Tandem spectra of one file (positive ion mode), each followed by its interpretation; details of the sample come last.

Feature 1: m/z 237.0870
67.055|383 (C5H7+ (C6H6N2O4 lost))
70.066|999 (C4H8N+ (C7H5NO4 lost))
72.081|681
81.070|350 (C6H9+ (C5H4N2O4 lost))
84.045|298 (C4H6NO+ (C7H7NO3 lost))
84.081|807 (C5H10N+ (C6H3NO4 lost))
85.029|286 (C4H5O2+ (C7H8N2O2 lost))
86.097|386
94.065|382 (C6H8N+ (C5H5NO4 lost))
95.086|372 (C7H11+ (C4H2N2O4 lost))
107.049|484 (C7H7O+ (C4H6N2O3 lost))
118.065|290 (C8H8N+ (C3H5NO4 lost))
120.081|458 (C8H10N+ (C3H3NO4 lost))
129.102|317
136.076|503 (C8H10NO+ (C3H3NO3 lost))
146.060|539 (C9H8NO+ (C2H5NO3 lost))
148.112|303
174.055|360 (C10H8NO2+ (CH5NO2 lost))
175.123|336
192.066|348 (C10H10NO3+ (CH3NO lost))
220.133|377
235.166|291
Result: Composition C11H13N2O4+; not identified further. Estimated probability 0.94. Eluted at 49 s.
Ranked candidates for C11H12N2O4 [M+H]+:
  Formylkynurenine, NC(CC(=O)c1ccccc1NC=O)C(=O)O (0.30)
  not listed (0.70)

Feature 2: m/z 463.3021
60.081|86 (C3H10N+)
70.066|49 (C4H8N+)
84.081|27
85.029|999 (C4H5O2+)
86.032|37
144.102|37
173.081|123 (C8H13O4+)
232.154|947 (C11H22NO4+)
233.157|102
Result: Composition C22H43N2O8+; not identified further. Estimated probability 0.97. Eluted at 61 s.

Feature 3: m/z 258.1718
60.081|78 (C3H10N+ (C10H14O4 lost))
69.070|36
70.066|81 (C4H8N+ (C9H16O4 lost))
81.070|30
84.081|30
85.029|999 (C4H5O2+ (C9H19NO2 lost))
86.032|41
86.097|40
95.086|26
97.065|38
104.107|63 (C5H14NO+ (C8H10O3 lost))
144.102|22
199.096|95 (C10H15O4+ (C3H9N lost))
222.185|46
240.195|140
241.199|23
256.263|22
258.170|329 (C13H24NO4+ precursor)
Result: Composition C13H24NO4+; not identified further. Estimated probability 1.00. Eluted at 136 s.

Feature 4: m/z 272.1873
55.055|57 (C4H7+)
60.081|83 (C3H10N+)
67.055|49 (C5H7+)
69.070|36
70.066|110 (C4H8N+)
72.081|32
79.055|29
81.070|63 (C6H9+ (C8H17NO4 lost))
83.086|49 (C6H11+ (C8H15NO4 lost))
84.081|113 (C5H10N+ (C9H16O4 lost))
85.029|999 (C4H5O2+ (C10H21NO2 lost))
86.032|42
86.097|55 (C5H12N+ (C9H14O4 lost))
91.054|33
93.070|42 (C7H9+ (C7H17NO4 lost))
95.086|47 (C7H11+ (C7H15NO4 lost))
111.081|61 (C7H11O+ (C7H15NO3 lost))
121.028|36
123.044|35
129.091|32
213.112|120 (C11H17O4+ (C3H9N lost))
272.185|352 (C14H26NO4+ precursor)
Result: Lipid: CAR 7:1 (C14H25NO4, [M+H]+). Eluted at 142 s.

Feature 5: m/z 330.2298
55.055|94 (C4H7+)
60.081|145 (C3H10N+)
67.055|571 (C5H7+)
69.070|96 (C5H9+)
70.066|122 (C4H8N+)
79.055|84 (C6H7+)
81.070|204 (C6H9+)
83.086|83 (C6H11+)
84.081|105 (C5H10N+)
85.029|830 (C4H5O2+)
91.055|104 (C7H7+)
93.070|130 (C7H9+)
95.086|151 (C7H11+)
105.070|86 (C8H9+)
107.086|101 (C8H11+)
109.101|819 (C8H13+)
127.112|206 (C8H15O+)
137.046|83
166.065|393
210.185|254 (C13H24NO+ (C4H8O4 lost))
268.172|105
330.227|999 (C17H32NO5+ precursor)
Result: Composition C17H32NO5+; not identified further. Estimated probability 0.91. Eluted at 147 s.

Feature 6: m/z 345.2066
55.055|213 (C4H7+)
67.055|283 (C5H7+)
69.070|224 (C5H9+)
79.055|282 (C6H7+)
81.070|433 (C6H9+)
91.055|268 (C7H7+)
93.070|413 (C7H9+)
95.049|193 (C6H7O+)
95.086|366 (C7H11+)
97.065|244 (C6H9O+)
105.070|332 (C8H9+)
107.086|385 (C8H11+)
119.086|298 (C9H11+)
121.065|653 (C8H9O+)
121.101|219 (C9H13+)
131.085|261 (C10H11+)
133.101|229 (C10H13+)
135.117|235 (C10H15+)
145.101|244 (C11H13+)
147.117|208 (C11H15+ (C10H14O4 lost))
343.262|203
345.205|999 (C21H29O4+ precursor)
Result: Composition C21H29O4+; not identified further. Class: Steroids and steroid derivatives. Estimated probability 1.00. Eluted at 156 s.
Ranked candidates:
  21-hydroxypregn-4-ene-3,11,20-trione, CC12CCC(=O)C=C1CCC1C2C(=O)CC2(C)C(C(=O)CO)CCC12 as [M+H]+ (0.41)
  COC(=O)C1CCC2C3CCC4=CC(=O)CCC4(C)C3C(=O)CC12C as [M+H]+ (0.07)
  18-Deoxyaldosterone, CC12CCC(=O)C=C1CCC1C2C2CC3(CO2)C(C(=O)CO)CCC13 as [M+H]+ (0.05)
  O=C1C=C2CCC3C(CCC4(CO)C(C(=O)CO)CCC34)C2(CO)CC1 as [M+H-H2O]+ (0.03)
  Formebolone, CC12C=C(C=O)C(=O)C=C1CCC1C2C(O)CC2(C)C1CCC2(C)O as [M+H]+ (0.03)
  not listed (0.41)

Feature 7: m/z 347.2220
55.055|140 (C4H7+)
67.055|236 (C5H7+)
69.070|173 (C5H9+)
79.055|193 (C6H7+)
81.070|416 (C6H9+)
91.055|179 (C7H7+)
93.070|226 (C7H9+)
95.086|254 (C7H11+)
97.065|164
105.070|227 (C8H9+)
107.086|216 (C8H11+)
109.101|190 (C8H13+)
119.086|155 (C9H11+)
121.065|396 (C8H9O+)
121.101|144 (C9H13+)
131.085|135 (C10H11+)
133.101|153 (C10H13+)
135.117|146 (C10H15+)
137.060|999 (C8H9O2+)
149.060|365 (C9H9O2+ (C12H22O2 lost))
329.210|170 (C21H29O3+ (H2O lost))
347.221|560 (C21H31O4+ precursor)
Result: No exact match. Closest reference: Trestolone, CC1CC2=CC(=O)CCC2C2CCC3(C)C(O)CCC3C12 ([M+H]+ 289.2162), shifted by +58.0055 (+C2H2O2). Formula C21H30O4, [M+H]+. The formula is firmer than the structure. Eluted at 157 s.

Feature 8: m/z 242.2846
55.055|20
57.071|37
58.066|20
67.055|22
69.071|26
79.055|22
81.070|32
91.055|20
93.070|25
95.086|30
100.112|96 (C6H14N+ (C10H22 lost))
105.070|20
107.049|24
107.086|20
123.044|20
130.159|31 (C8H20N+ (C8H16 lost))
142.159|325 (C9H20N+ (C7H16 lost))
143.162|29
184.206|55 (C12H26N+ (C4H10 lost))
186.222|111 (C12H28N+ (C4H8 lost))
226.180|22
242.284|999 (C16H36N+ precursor)
Result: C16H36N, [M]+: Tetrabutylammonium or an isomer (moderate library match). CCCC[N+](CCCC)(CCCC)CCCC. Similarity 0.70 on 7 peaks. Eluted at 160 s.

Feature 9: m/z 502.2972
67.055|75 (C5H7+)
70.066|126 (C4H8N+)
79.055|49 (C6H7+)
81.070|82 (C6H9+)
84.081|143 (C5H10N+)
85.029|63 (C4H5O2+)
86.097|87 (C5H12N+)
91.054|63 (C7H7+)
93.070|72 (C7H9+)
95.086|98 (C7H11+)
104.107|106 (C5H14NO+)
105.070|75 (C8H9+)
107.086|65 (C8H11+)
109.101|46 (C8H13+)
119.086|78 (C9H11+)
129.102|74
133.101|50 (C10H13+)
145.101|62 (C11H13+)
159.116|48 (C12H15+)
361.274|64
427.193|65
502.296|999 (C27H45NNaO4S+ precursor)
Result: Composition C27H45NNaO4S+; not identified further. This ion alone may not settle the call. Estimated probability 0.94. Eluted at 161 s.

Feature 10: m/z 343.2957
55.055|32
57.071|86 (C4H9+)
67.055|49 (C5H7+)
69.071|32
71.086|48 (C5H11+)
79.055|30
81.070|67 (C6H9+)
83.086|26
85.029|194 (C4H5O2+)
85.102|35
91.055|35
93.070|36
95.086|85 (C7H11+)
105.070|29
107.086|26
109.101|52 (C8H13+)
131.085|26
183.174|29
240.232|999 (C15H30NO+ (C4H9NO2 lost))
241.235|144
301.075|327
302.078|71
Result: Lauramidopropyl betaine, CCCCCCCCCCCC(=O)NCCC[N+](C)(C)CC(=O)[O-] or a close isomer (C19H39N2O3, [M]+). Class: Carboxylic acids and derivatives. Estimated probability 0.91. Eluted at 162 s.
Ranked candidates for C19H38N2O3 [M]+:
  Lauramidopropyl betaine, CCCCCCCCCCCC(=O)NCCC[N+](C)(C)CC(=O)[O-] (0.91)
  not listed (0.09)

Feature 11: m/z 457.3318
60.081|174
67.055|195 (C5H7+)
79.055|138 (C6H7+)
81.070|357 (C6H9+)
85.029|999 (C4H5O2+)
91.054|134 (C7H7+)
93.070|278 (C7H9+)
95.086|450 (C7H11+)
105.070|272 (C8H9+)
107.086|321 (C8H11+)
109.101|220 (C8H13+)
119.086|285 (C9H11+)
121.101|292 (C9H13+)
133.101|220 (C10H13+)
135.117|181 (C10H15+)
145.101|191 (C11H13+)
147.117|198 (C11H15+)
159.117|197 (C12H15+)
161.132|175 (C12H17+)
173.132|148 (C13H17+)
175.148|144 (C13H19+)
457.332|343 (C29H45O4+ precursor)
Result: Composition C29H45O4+; not identified further. Estimated probability 1.00. Eluted at 162 s.

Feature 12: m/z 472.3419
55.055|52 (C4H7+)
57.034|45 (C3H5O+)
60.081|275 (C3H10N+)
67.055|282 (C5H7+)
69.070|41 (C5H9+)
79.055|225 (C6H7+)
81.070|186 (C6H9+)
85.029|999 (C4H5O2+)
91.055|230 (C7H7+)
93.070|185 (C7H9+)
95.086|128 (C7H11+)
104.107|47 (C5H14NO+)
105.070|129 (C8H9+)
107.086|65 (C8H11+)
109.101|42 (C8H13+)
119.086|95 (C9H11+)
121.101|57 (C9H13+)
131.086|79 (C10H11+)
133.101|52 (C10H13+)
144.102|62 (C7H14NO2+)
145.101|44 (C11H13+)
472.341|845 (C29H46NO4+ precursor)
Result: Composition C29H46NO4+; not identified further. Estimated probability 1.00. Eluted at 176 s.

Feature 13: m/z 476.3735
55.055|91 (C4H7+)
57.034|50 (C3H5O+)
60.081|219 (C3H10N+)
67.055|246 (C5H7+)
69.070|85 (C5H9+)
79.055|133 (C6H7+)
81.070|244 (C6H9+)
85.029|999 (C4H5O2+)
86.032|50
86.097|132 (C5H12N+)
91.055|49 (C7H7+)
93.070|144 (C7H9+)
95.086|186 (C7H11+)
107.086|75 (C8H11+)
109.101|57 (C8H13+)
121.101|49 (C9H13+)
135.117|46 (C10H15+)
306.315|52 (C21H40N+ (C8H10O4 lost))
324.326|45 (C21H42NO+ (C8H8O3 lost))
337.272|91
434.258|52
476.373|838 (C29H50NO4+ precursor)
Result: Composition C29H50NO4+; not identified further. Estimated probability 1.00. Eluted at 181 s.

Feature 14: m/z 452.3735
55.055|63 (C4H7+)
57.034|28
57.071|61 (C4H9+)
60.081|129 (C3H10N+)
62.061|31
67.055|41 (C5H7+)
69.070|87 (C5H9+)
71.086|27
81.070|53 (C6H9+)
83.086|47 (C6H11+)
84.081|61 (C5H10N+)
85.029|999 (C4H5O2+)
86.032|39
95.086|49 (C7H11+)
98.984|24
144.102|28
280.299|158 (C19H38N+ (C8H12O4 lost))
281.302|32
298.310|101 (C19H40NO+ (C8H10O3 lost))
313.273|146 (C19H37O3+ (C8H13NO lost))
434.301|55
452.372|548 (C27H50NO4+ precursor)
Result: Composition C27H50NO4+; not identified further. Estimated probability 1.00. Eluted at 182 s.

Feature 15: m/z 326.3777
55.055|16 (C4H7+)
57.071|82 (C4H9+)
58.066|48 (C3H8N+)
62.061|27
67.055|12
69.070|12 (C5H9+)
71.086|18 (C5H11+)
72.081|11 (C4H10N+)
79.055|5
81.070|15
85.102|13 (C6H13+)
88.022|14
93.070|5
95.086|14
105.070|5
116.053|26
184.206|11 (C12H26N+ (C10H22 lost))
186.221|138 (C12H28N+ (C10H20 lost))
187.225|14
310.309|9
326.377|999 (C22H48N+ precursor)
Result: Didecyl-dimethylammonium, CCCCCCCCCC[N+](C)(C)CCCCCCCCCC or a close isomer (C22H48N, [M]+). Estimated probability 0.92. Eluted at 187 s.
Ranked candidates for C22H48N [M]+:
  Didecyl-dimethylammonium, CCCCCCCCCC[N+](C)(C)CCCCCCCCCC (0.92)
  not listed (0.08)

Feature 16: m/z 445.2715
55.055|29
57.034|57 (C3H5O+)
57.071|29
67.055|81 (C5H7+)
69.070|34
79.055|25
81.070|106 (C6H9+)
83.086|28
93.070|24
95.086|86 (C7H11+)
98.984|913 (H4O4P+)
107.086|23
109.101|41 (C8H13+)
153.041|47
155.010|744 (C3H8O5P+)
156.014|22
165.091|21
183.042|999 (C5H12O5P+)
184.045|46
245.226|21
263.236|57 (C18H31O+ (C5H11O5P lost))
Result: Composition C23H42O6P+; not identified further. This ion alone may not settle the call. Estimated probability 0.92. Eluted at 197 s.

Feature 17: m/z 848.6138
60.081|58 (C3H10N+)
71.073|33
86.097|290 (C5H12N+)
98.984|34
104.107|27
125.000|201 (C2H6O4P+)
184.073|999 (C5H15NO4P+)
185.077|46
Result: Composition C49H87NO8P+; not identified further. Class: Glycerophospholipids. Estimated probability 0.99. Eluted at 232 s.

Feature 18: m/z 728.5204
55.055|20
57.071|84 (C4H9+)
60.081|51 (C3H10N+)
67.055|39
69.070|33
71.073|62
71.086|55 (C5H11+)
81.070|44 (C6H9+)
83.086|21
85.102|24
86.097|434 (C5H12N+)
95.086|57 (C7H11+)
98.984|36
104.107|23
125.000|204
146.982|209 (C2H5NaO4P+)
184.073|999
545.452|49
669.442|41
670.445|21
728.516|37 (C38H76NNaO8P+ precursor)
Result: Composition C38H76NNaO8P+; not identified further. This ion alone may not settle the call. Estimated probability 0.97. Eluted at 232 s.

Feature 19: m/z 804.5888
57.071|38
60.081|54 (C3H10N+)
67.055|148 (C5H7+)
69.070|46 (C5H9+)
71.074|42
79.055|124 (C6H7+)
81.070|91 (C6H9+)
86.097|335 (C5H12N+)
91.055|137 (C7H7+)
93.070|90 (C7H9+)
95.086|69 (C7H11+)
98.984|41 (H4O4P+)
105.070|61 (C8H9+)
107.086|39
119.085|34
125.000|196 (C2H6O4P+)
146.982|41
184.073|999 (C5H15NO4P+)
185.077|57
385.273|298
386.277|70
420.323|91 (C22H47NO4P+)
Result: Composition C47H83NO7P+; not identified further. Estimated probability 0.99. Eluted at 270 s.

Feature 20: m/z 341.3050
55.055|103 (C4H7+)
57.034|156 (C3H5O+)
57.071|406 (C4H9+)
67.055|105 (C5H7+)
69.070|119 (C5H9+)
71.086|261 (C5H11+)
81.070|141 (C6H9+)
83.086|109 (C6H11+)
85.102|139 (C6H13+)
86.097|30
93.070|27
95.086|165 (C7H11+)
97.101|72 (C7H13+)
109.101|86 (C8H13+)
111.117|36 (C8H15+)
125.000|37
184.073|143
264.269|82
283.263|29
285.280|36 (C18H37O2+ (C3H4O lost))
339.288|36
341.304|999 (C21H41O3+ precursor)
Result: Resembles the [M+H-H2O]+ spectrum of MG 14:0 (m/z 285.2424); the precursor differs by +C4H8. That gives C21H41O3+. Reads as C4H8 more (longer chain). The link is tentative. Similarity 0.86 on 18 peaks. Eluted at 295 s.

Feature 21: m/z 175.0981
82.053|457
84.081|237
86.097|273
88.022|262
91.055|327 (C7H7+ (C2H4N4 lost))
93.045|347 (C5H5N2+ (C4H6N2 lost))
94.053|202 (C5H6N2+•)
95.061|378 (C5H7N2+ (C4H4N2 lost))
102.055|204
105.070|215
111.055|369
119.085|215
120.056|206 (C6H6N3+ (C3H5N lost))
134.071|888 (C7H8N3+ (C2H3N lost))
135.067|319 (C6H7N4+ (C3H4 lost))
135.079|816 (C7H9N3+•)
136.048|724
136.074|215 (C6H8N4+•)
136.086|225 (C7H10N3+ (C2HN lost))
148.087|216 (C8H10N3+ (HCN lost))
173.081|192
175.098|999 (C9H11N4+ precursor)
Result: Composition C9H11N4+; not identified further. Estimated probability 0.96. Eluted at 317 s.

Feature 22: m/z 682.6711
55.055|162 (C4H7+)
57.071|319 (C4H9+)
60.045|999 (C2H6NO+)
67.055|149 (C5H7+)
69.070|130 (C5H9+)
71.086|196 (C5H11+)
81.070|219 (C6H9+)
82.066|117 (C5H8N+)
83.086|62 (C6H11+)
85.101|64 (C6H13+)
93.070|105 (C7H9+)
95.086|237 (C7H11+)
109.101|59 (C8H13+)
146.981|56
264.268|141 (C18H34N+)
282.279|153 (C18H36NO+)
292.300|179 (C20H38N+)
310.310|220 (C20H40NO+)
328.320|65
664.659|368 (C43H86NO3+ (H2O lost))
665.659|183
682.669|54 (C43H88NO4+ precursor)
Result: C43H88NO4+; most likely C43H87NO4 as [M+H]+. No structure assigned. Estimated probability 0.95. Eluted at 323 s.

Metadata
Organism: Mus musculus
MS platform: Q Exactive Plus
Study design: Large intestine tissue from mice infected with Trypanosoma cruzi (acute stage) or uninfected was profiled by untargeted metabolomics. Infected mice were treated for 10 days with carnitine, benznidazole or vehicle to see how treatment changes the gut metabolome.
Sample: material: large intestine tissue; health: acute Chagas disease (T. cruzi infected); time: 10 days of treatment; treatment: carnitine; intestine segment position: B
Title: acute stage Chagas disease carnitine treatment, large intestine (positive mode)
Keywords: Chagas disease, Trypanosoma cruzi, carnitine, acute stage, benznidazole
